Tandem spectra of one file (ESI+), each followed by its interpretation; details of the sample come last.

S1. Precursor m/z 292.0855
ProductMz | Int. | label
70.0655 | 0.14 | C4H8N+
76.0219 | 0.11 | C2H6NS+
111.0443 | 0.33 | C6H7O2+
121.0650 | 0.13 | C8H9O+
122.0273 | 1.00 | C3H8NO2S+
126.0222 | 0.45 | C2H8NO3S+
130.0502 | 0.25 | C5H8NO3+
146.0273 | 0.11 | C5H8NO2S+
149.0600 | 0.39 | C9H9O2+
164.0379 | 0.46 | C5H10NO3S+
ID: Likely formula C11H17NO6S ([M+H]+, ion C11H18NO6S+). Class: Carboxylic acids and derivatives. Observed at 1.1 min.

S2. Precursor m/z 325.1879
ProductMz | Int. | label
70.0656 | 0.90 | C4H8N+
112.0871 | 0.26 | C5H10N3+
113.0711 | 0.29 | C5H9N2O+
130.0978 | 0.10 | C5H12N3O+
137.0600 | 0.31 | C8H9O2+
183.1492 | 0.11 | C10H19N2O+
213.1237 | 0.24 | C10H17N2O3+
248.1288 | 0.22 | C14H18NO3+
307.1771 | 0.36 | C15H23N4O3+
325.1877 | 1.00 | C15H25N4O4+ (precursor)
ID: Ion C15H25N4O4+; neutral C15H24N4O4, RDBE 6; structure open. Observed at 1.1 min.

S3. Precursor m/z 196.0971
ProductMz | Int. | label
91.0543 | 0.07 | C7H7+
119.0494 | 0.05 | C8H7O+
136.0759 | 0.03 | 
137.0600 | 1.00 | C8H9O2+
138.0633 | 0.10 | 
149.9615 | 0.05 | 
154.0866 | 0.13 | C8H12NO2+
172.9780 | 0.04 | 
179.0703 | 0.04 | C10H11O3+
196.0969 | 0.11 | C10H14NO3+ (precursor)
ID: C10H13NO3, [M+H]+: N-Acetyldopamine or an isomer (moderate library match). CC(=O)NCCc1ccc(O)c(O)c1. Observed at 1.1 min.

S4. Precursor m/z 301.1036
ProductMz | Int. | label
70.0655 | 0.08 | C4H8N+
85.0286 | 0.36 | C4H5O2+
125.0347 | 0.28 | C5H5N2O2+
141.0548 | 0.09 | C7H9O3+
148.0396 | 0.09 | C8H6NO2+
151.0505 | 0.19 | C7H7N2O2+
179.0453 | 1.00 | C8H7N2O3+
180.0487 | 0.11 | 
191.0453 | 0.41 | C9H7N2O3+
209.0560 | 0.40 | C9H9N2O4+
ID: Likely formula C12H16N2O7 ([M+H]+, ion C12H17N2O7+). Observed at 1.1 min.

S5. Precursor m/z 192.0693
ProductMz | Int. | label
56.0501 | 0.42 | C3H6N+
61.0112 | 0.20 | C2H5S+
98.0602 | 0.68 | C5H8NO+
102.0552 | 0.08 | C4H8NO2+
104.0530 | 1.00 | C4H10NS+
128.1071 | 0.07 | 
133.0320 | 0.44 | C5H9O2S+
144.0658 | 0.99 | C6H10NO3+
146.0638 | 0.10 | C6H12NOS+
150.0587 | 0.52 | C5H12NO2S+
ID: N-acetyl-dl-methionine, C7H13NO3S, [M+H]+, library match (level 2). SMILES CSCCC(NC(C)=O)C(=O)O The isomer CCCC(=O)NC(CS)C(=O)O fits about as well. Class: Organic acids and derivatives > Carboxylic acids and derivatives. Observed at 1.1 min.

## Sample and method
Source: Mus musculus
MS platform: Q Exactive
Method: C18 positive mode DDA Q Exactive
Material: feces
Data set: Maternal Infant Mouse Antibiotics
